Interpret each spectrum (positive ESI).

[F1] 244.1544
[55.054,10] [C4H7+]
[59.049,14] [C3H7O+]
[69.070,3]
[72.080,4]
[73.064,16] [C4H9O+]
[83.049,3]
[84.044,5] [C4H6NO+]
[84.080,4]
[85.028,4]
[85.064,10] [C5H9O+]
[86.096,3]
[93.070,4]
[107.085,26] [C8H11+]
[111.044,4]
[112.075,7] [C6H10NO+]
[113.059,7] [C6H9O2+]
[115.075,5] [C6H11O2+]
[116.070,9] [C5H10NO2+]
[121.101,18] [C9H13+]
[123.116,4]
[130.049,7] [C5H8NO3+]
[130.086,9] [C6H12NO2+]
[142.049,7] [C6H8NO3+]
[149.096,13] [C10H13O+]
[167.106,6] [C10H15O2+]
[169.085,5] [C9H13O3+]
[170.117,20] [C9H16NO2+]
[177.091,11] [C11H13O2+]
[181.122,22] [C11H17O2+]
[184.096,100] [C9H14NO3+]
[195.101,9] [C11H15O3+]
[198.112,8] [C10H16NO3+]
[200.128,7] [C10H18NO3+]
[209.117,4] [C12H17O3+]
[213.112,6] [C11H17O4+]
[244.154,34] [C12H22NO4+ precursor]
Call: Composition C12H22NO4+; not identified further. (p = 0.93). tR 2.6 min.

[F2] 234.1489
[57.033,1] [C3H5O+]
[83.049,1] [C5H7O+]
[95.049,2] [C6H7O+]
[98.059,1] [C5H8NO+]
[109.064,1] [C7H9O+]
[110.060,2] [C6H8NO+]
[120.044,3] [C7H6NO+]
[120.081,1] [C8H10N+]
[133.088,2]
[136.061,3]
[146.060,1] [C9H8NO+]
[146.096,2] [C10H12N+]
[147.104,2] [C10H13N+•]
[150.054,1] [C8H8NO2+]
[150.091,1] [C9H12NO+]
[160.112,2] [C11H14N+]
[161.095,1] [C11H13O+]
[164.070,1] [C9H10NO2+]
[174.091,1] [C11H12NO+]
[174.104,1] [C12H14O+•]
[175.075,1] [C11H11O2+]
[175.086,1]
[176.106,1] [C11H14NO+]
[178.122,1] [C11H16NO+]
[187.882,2]
[188.107,2] [C12H14NO+]
[188.143,3] [C13H18N+]
[189.065,3]
[190.122,2] [C12H16NO+]
[191.094,1] [C11H13NO2+•]
[192.102,2] [C11H14NO2+]
[206.117,2] [C12H16NO2+]
[216.102,4]
[216.113,2]
[216.138,4] [C14H18NO+]
[234.148,100] [C14H20NO2+ precursor]
Call: Composition C14H20NO2+; not identified further. (p = 0.96). tR 2.6 min.

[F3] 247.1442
[72.080,1]
[83.060,1]
[85.076,14] [C4H9N2+]
[91.054,1]
[105.070,1]
[107.085,2]
[117.070,1]
[119.085,1]
[124.087,2]
[135.080,1]
[137.060,1]
[145.065,3] [C10H9O+]
[145.101,1]
[159.117,1]
[163.075,64] [C10H11O2+]
[187.075,1]
[187.086,1]
[187.112,1]
[188.094,1]
[201.102,1]
[201.127,1]
[203.117,2]
[223.920,1]
[224.927,1]
[229.097,1]
[247.144,100] [C14H19N2O2+ precursor]
Call: Composition C14H19N2O2+; not identified further. (p = 0.98). tR 2.7 min.

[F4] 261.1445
[56.049,5] [C3H6N+]
[70.065,7]
[72.080,85]
[84.044,78] [C4H6NO+]
[86.096,88] [C5H12N+]
[91.054,4]
[93.070,5]
[95.049,8]
[102.055,7] [C4H8NO2+]
[120.081,4]
[130.050,22] [C5H8NO3+]
[131.086,4]
[132.102,100] [C6H14NO2+]
[142.050,6] [C6H8NO3+]
[145.101,5]
[157.101,4]
[159.080,5]
[170.117,10] [C9H16NO2+]
[173.095,5]
[184.096,7]
[187.075,4]
[187.111,5]
[198.112,19] [C10H16NO3+]
[201.091,5]
[201.127,6]
[202.074,6]
[215.107,6]
[215.117,4]
[216.102,4]
[217.097,20]
[226.086,4]
[243.112,8]
[243.137,4]
[244.096,4]
[244.118,20] [C11H18NO5+]
[261.146,10] [C11H21N2O5+ precursor]
Call: [M+H]+ of C11H20N2O5. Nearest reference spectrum gamma-Glutamylleucine, CC(C)CC(N=C(O)CCC(N)C(=O)O)C(=O)O; the fit is partial, so an isomer is as likely. Compound class: Organic acids and derivatives > Carboxylic acids and derivatives. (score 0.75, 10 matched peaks). tR 2.7 min.

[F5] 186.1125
[55.054,11] [C4H7+]
[57.070,9] [C4H9+]
[59.940,18]
[60.044,9]
[67.054,11] [C5H7+]
[79.054,12] [C6H7+]
[81.070,17] [C6H9+]
[83.049,8] [C5H7O+]
[84.044,26]
[86.060,9]
[95.085,25] [C7H11+]
[96.044,9]
[97.028,14] [C5H5O2+]
[98.060,27]
[100.967,59]
[105.070,28] [C8H9+]
[109.064,9] [C7H9O+]
[112.075,10]
[116.961,19]
[116.972,12]
[117.970,14]
[117.979,13]
[118.977,51]
[118.983,11]
[123.080,100] [C8H11O+]
[126.055,56]
[126.091,11]
[134.972,9]
[138.055,27]
[140.107,13]
[144.065,24]
[151.075,78] [C9H11O2+]
[162.967,13]
[168.065,8]
[168.102,27] [C9H14NO2+]
[186.112,25] [C9H16NO3+ precursor]
Call: Composition C9H16NO3+; not identified further. (p = 1.00). tR 2.7 min.

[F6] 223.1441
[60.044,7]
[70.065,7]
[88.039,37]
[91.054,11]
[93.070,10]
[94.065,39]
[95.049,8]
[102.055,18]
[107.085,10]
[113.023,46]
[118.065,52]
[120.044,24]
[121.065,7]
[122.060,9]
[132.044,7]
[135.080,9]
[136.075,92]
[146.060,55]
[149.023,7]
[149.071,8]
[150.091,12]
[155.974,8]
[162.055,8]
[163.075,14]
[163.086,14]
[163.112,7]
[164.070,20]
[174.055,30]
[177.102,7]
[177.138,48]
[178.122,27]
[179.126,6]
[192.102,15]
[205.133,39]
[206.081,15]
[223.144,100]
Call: No annotation. tR 2.7 min.

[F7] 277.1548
[70.065,3] [C4H8N+]
[74.085,2]
[86.096,2] [C5H12N+]
[93.070,2] [C7H9+]
[95.085,2]
[105.069,3] [C8H9+]
[109.064,2]
[115.086,15] [C5H11N2O+]
[119.085,2] [C9H11+]
[136.075,2] [C8H10NO+]
[137.046,3]
[145.064,3] [C10H9O+]
[145.101,2] [C11H13+]
[145.873,2]
[149.107,4] [C9H13N2+]
[160.111,2]
[163.075,54] [C10H11O2+]
[163.885,3]
[175.075,2] [C11H11O2+]
[175.112,3] [C12H15O+]
[189.090,4] [C12H13O2+]
[191.880,5]
[203.106,3] [C13H15O2+]
[217.098,2]
[217.121,2] [C14H17O2+]
[218.091,4]
[231.100,3] [C14H15O3+]
[231.112,7] [C13H15N2O2+]
[231.137,2]
[237.098,2]
[238.068,2]
[245.091,2]
[253.880,6]
[259.107,4]
[259.144,2] [C15H19N2O2+]
[277.154,100] [C15H21N2O3+ precursor]
Call: Ion formula probably C15H21N2O3+. (p = 0.65). tR 2.8 min.

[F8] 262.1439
[72.081,1] [C4H10N+]
[74.060,2] [C3H8NO+]
[81.070,1] [C6H9+]
[84.044,2] [C4H6NO+]
[102.055,7] [C4H8NO2+]
[109.064,1] [C7H9O+]
[111.080,1] [C7H11O+]
[121.101,1] [C9H13+]
[135.117,2] [C10H15+]
[146.097,1] [C10H12N+]
[172.087,2]
[175.087,3]
[181.086,1] [C10H13O3+]
[181.122,3] [C11H17O2+]
[183.133,1]
[188.070,4] [C11H10NO2+]
[188.107,1] [C12H14NO+]
[190.097,16]
[192.102,1]
[194.080,1] [C10H12NO3+]
[199.767,1]
[202.087,2]
[202.097,7]
[202.121,1] [C13H16NO+]
[203.104,1]
[204.102,1]
[206.117,1] [C12H16NO2+]
[214.097,7] [C14H14O2+•]
[215.094,1]
[216.102,1]
[216.138,1] [C14H18NO+]
[244.095,2]
[244.108,13] [C15H16O3+•]
[244.133,19] [C15H18NO2+]
[245.092,1]
[262.144,100] [C15H20NO3+ precursor]
Call: Composition C15H20NO3+; not identified further. (p = 0.99). tR 2.8 min.

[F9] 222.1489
[58.065,10] [C3H8N+]
[60.081,4] [C3H10N+]
[79.054,12] [C6H7+]
[91.054,9] [C7H7+]
[93.070,43] [C7H9+]
[95.049,3]
[95.085,3]
[113.964,17]
[114.948,4]
[119.049,4] [C8H7O+]
[120.081,3]
[121.065,21] [C8H9O+]
[122.060,3]
[131.974,4]
[132.959,8]
[136.076,13] [C8H10NO+]
[137.083,6]
[137.964,4]
[141.958,4]
[150.091,15] [C9H12NO+]
[155.975,18]
[156.982,5]
[159.969,4]
[159.981,3]
[164.070,5] [C9H10NO2+]
[164.107,9] [C10H14NO+]
[165.054,29]
[174.993,4]
[177.956,11]
[178.086,3]
[178.122,50] [C11H16NO+]
[192.102,22] [C11H14NO2+]
[200.972,8]
[206.081,4]
[206.117,100] [C12H16NO2+]
[206.154,8]
Call: Composition C13H20NO2+; not identified further. (p = 0.93). tR 2.8 min.

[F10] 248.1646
[81.070,2]
[107.073,9] [C7H9N+•]
[109.064,2]
[110.060,11] [C6H8NO+]
[120.081,3]
[121.088,3]
[131.073,2]
[134.096,3] [C9H12N+]
[136.075,7] [C8H10NO+]
[138.055,6] [C7H8NO2+]
[146.096,12] [C10H12N+]
[148.075,3]
[150.091,2]
[158.096,4] [C11H12N+]
[160.112,2]
[161.083,11] [C10H11NO+•]
[162.091,2]
[162.128,4] [C11H16N+]
[170.096,2]
[172.112,17] [C12H14N+]
[174.091,72] [C11H12NO+]
[186.127,6] [C13H16N+]
[187.135,2]
[188.107,6] [C12H14NO+]
[188.143,3]
[190.122,21] [C12H16NO+]
[192.102,6] [C11H14NO2+]
[197.120,4]
[202.122,7] [C13H16NO+]
[202.159,3]
[212.143,22] [C15H18N+]
[220.133,4] [C13H18NO2+]
[224.927,2]
[230.117,3]
[230.154,82] [C15H20NO+]
[248.164,100] [C15H22NO2+ precursor]
Call: Ion C15H22NO2+, likely [M+H]+ of C15H21NO2; structure open. (p = 0.95). tR 2.8 min.
Candidates for C15H21NO2 [M+H]+, with the chance of each: 5% Cc1cccc(C(=O)C2CC(C)(C)OC2(C)C)n1; 5% Cc1ccnc(C(=O)C2CC(C)(C)OC2(C)C)c1; 90% other

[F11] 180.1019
[55.054,1]
[57.070,1]
[79.054,2]
[81.070,1]
[89.059,1]
[91.054,3]
[93.070,3]
[95.049,1]
[103.054,6] [C8H7+]
[105.033,3]
[106.065,21] [C7H8N+]
[107.085,2]
[108.080,1]
[110.060,1]
[119.073,1]
[120.081,100] [C8H10N+]
[121.065,6] [C8H9O+]
[122.060,1]
[124.075,2]
[131.049,1]
[133.088,3]
[134.060,2]
[134.096,17] [C9H12N+]
[135.080,1]
[136.075,2]
[137.083,1]
[138.055,2]
[138.091,4]
[148.076,1]
[152.071,4]
[152.107,9] [C9H14NO+]
[162.055,3]
[162.091,5] [C10H12NO+]
[162.128,24]
[180.102,31] [C10H14NO2+ precursor]
Call: Ion C10H14NO2+, likely [M+H]+ of C10H13NO2; structure open. (p = 0.93). tR 2.8 min.
Candidates for C10H13NO2 [M+H]+, with the chance of each: 15% Methyl l-phenylalaninate, COC(=O)C(N)Cc1ccccc1; 85% other

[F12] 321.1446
[70.065,2]
[93.070,2]
[106.938,2]
[109.065,2]
[118.865,2]
[122.060,2]
[137.045,2]
[160.075,3]
[163.075,2]
[175.111,2]
[184.099,2]
[190.087,2]
[201.101,2]
[202.110,4]
[215.107,2]
[215.118,5] [C13H15N2O+]
[216.126,3]
[227.117,12] [C14H15N2O+]
[229.097,18] [C13H13N2O2+]
[230.105,13] [C13H14N2O2+•]
[242.105,2]
[243.112,19] [C14H15N2O2+]
[245.128,41] [C14H17N2O2+]
[251.190,2]
[261.123,12] [C14H17N2O3+]
[271.107,14] [C15H15N2O3+]
[289.118,94] [C15H17N2O4+]
[303.134,100] [C16H19N2O4+]
[321.144,77] [C16H21N2O5+ precursor]
Call: Ion C16H21N2O5+, likely [M+H]+ of C16H20N2O5; structure open. (p = 0.72). tR 2.8 min.

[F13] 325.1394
[84.044,24] [C4H6NO+]
[91.054,1] [C7H7+]
[102.055,1]
[119.049,11] [C8H7O+]
[130.050,10] [C5H8NO3+]
[136.075,100] [C8H10NO+]
[137.059,47] [C8H9O2+]
[147.044,14] [C9H7O2+]
[151.075,2]
[179.070,86] [C10H11O3+]
[196.097,79] [C10H14NO3+]
[202.086,10] [C12H12NO2+]
[234.112,3]
[248.091,3] [C13H14NO4+]
[262.107,5] [C14H16NO4+]
[308.113,11] [C15H18NO6+]
[325.139,7] [C15H21N2O6+ precursor]
Call: Level 3: related to the [M+H]+ ion of Glutamyltyrosine, NC(CCC(=O)NC(Cc1ccc(O)cc1)C(=O)O)C(=O)O, with +CH2 (+14.0157 Da). (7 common, 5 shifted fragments) That gives C15H20N2O6 ([M+H]+). Suggests one more CH2 (methylated form or homolog). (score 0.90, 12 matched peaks). tR 2.8 min.

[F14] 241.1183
[56.049,2]
[70.065,64] [C4H8N+]
[83.060,1]
[84.044,69] [C4H6NO+]
[95.085,1]
[130.086,100] [C6H12NO2+]
[151.087,1]
[163.086,2]
[181.097,18] [C9H13N2O2+]
[182.081,2]
[192.065,1]
[195.113,2]
[195.149,2]
[205.170,2]
[209.092,12] [C10H13N2O3+]
[212.164,1]
[223.108,7] [C11H15N2O3+]
[223.144,3]
[241.118,15] [C11H17N2O4+ precursor]
Call: Composition C11H17N2O4+; not identified further. (p = 1.00). tR 2.9 min.
Candidates for C11H16N2O4 [M+H]+, with the chance of each: 13% COC(=O)C1CCCN1C(=O)C1CCC(=O)N1 (in silico); 87% other

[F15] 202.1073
[55.054,18] [C4H7+]
[67.054,13] [C5H7+]
[69.033,13] [C4H5O+]
[69.070,13] [C5H9+]
[72.044,18]
[79.054,13] [C6H7+]
[81.069,18] [C6H9+]
[84.044,17]
[86.060,20]
[93.070,23] [C7H9+]
[97.064,13] [C6H9O+]
[97.101,15] [C7H13+]
[98.060,15]
[100.075,22]
[107.085,21] [C8H11+]
[109.064,14] [C7H9O+]
[114.971,13]
[115.039,18] [C5H7O3+]
[121.065,16] [C8H9O+]
[125.059,100] [C7H9O2+]
[125.096,49] [C8H13O+]
[139.075,22] [C8H11O2+]
[142.086,27]
[142.122,15]
[149.059,15] [C9H9O2+]
[153.091,31]
[158.096,30]
[159.104,13]
[167.070,20] [C9H11O3+]
[170.081,58] [C8H12NO3+]
[170.117,21]
[174.091,16]
[184.133,30]
[185.081,37] [C9H13O4+]
[185.117,14]
[187.099,20]
Call: Composition C9H16NO4+; not identified further. (p = 1.00). tR 2.9 min.

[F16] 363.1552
[229.097,3]
[230.104,2]
[239.082,1]
[257.092,4] [C14H13N2O3+]
[271.108,3]
[281.092,3]
[299.102,2]
[303.134,29] [C16H19N2O4+]
[305.158,1]
[313.118,2]
[316.105,3]
[331.129,100] [C17H19N2O5+]
[345.146,1]
[363.155,43] [C18H23N2O6+ precursor]
Call: Ion C18H23N2O6+, likely [M+H]+ of C18H22N2O6; structure open. (p = 0.98). tR 2.9 min.

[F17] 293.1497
[216.126,5]
[229.133,13] [C14H17N2O+]
[232.121,1]
[247.144,5] [C14H19N2O2+]
[260.115,2]
[275.139,100] [C15H19N2O3+]
[293.150,44] [C15H21N2O4+ precursor]
Call: Ion C15H21N2O4+, likely [M+H]+ of C15H20N2O4; structure open. (p = 0.92). tR 2.9 min.

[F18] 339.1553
[84.044,35] [C4H6NO+]
[91.054,2]
[116.070,5] [C5H10NO2+]
[119.049,12] [C8H7O+]
[136.076,100] [C8H10NO+]
[137.060,50] [C8H9O2+]
[144.065,15] [C6H10NO3+]
[147.044,16] [C9H7O2+]
[151.075,2]
[179.070,92] [C10H11O3+]
[196.097,100] [C10H14NO3+]
[202.086,8] [C12H12NO2+]
[234.112,2]
[262.107,8] [C14H16NO4+]
[307.129,1]
[321.146,1]
[322.129,13] [C16H20NO6+]
[339.155,10] [C16H23N2O6+ precursor]
Call: Composition C16H23N2O6+; not identified further. Likely class: Carboxylic acids and derivatives. (p = 1.00). tR 3.0 min.

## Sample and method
Instrument: Orbitrap Fusion Lumos
Study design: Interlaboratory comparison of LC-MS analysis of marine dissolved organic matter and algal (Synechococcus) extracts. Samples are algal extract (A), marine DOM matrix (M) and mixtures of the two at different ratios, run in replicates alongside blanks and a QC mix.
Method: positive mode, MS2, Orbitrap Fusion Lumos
Material: algal extract
Dataset: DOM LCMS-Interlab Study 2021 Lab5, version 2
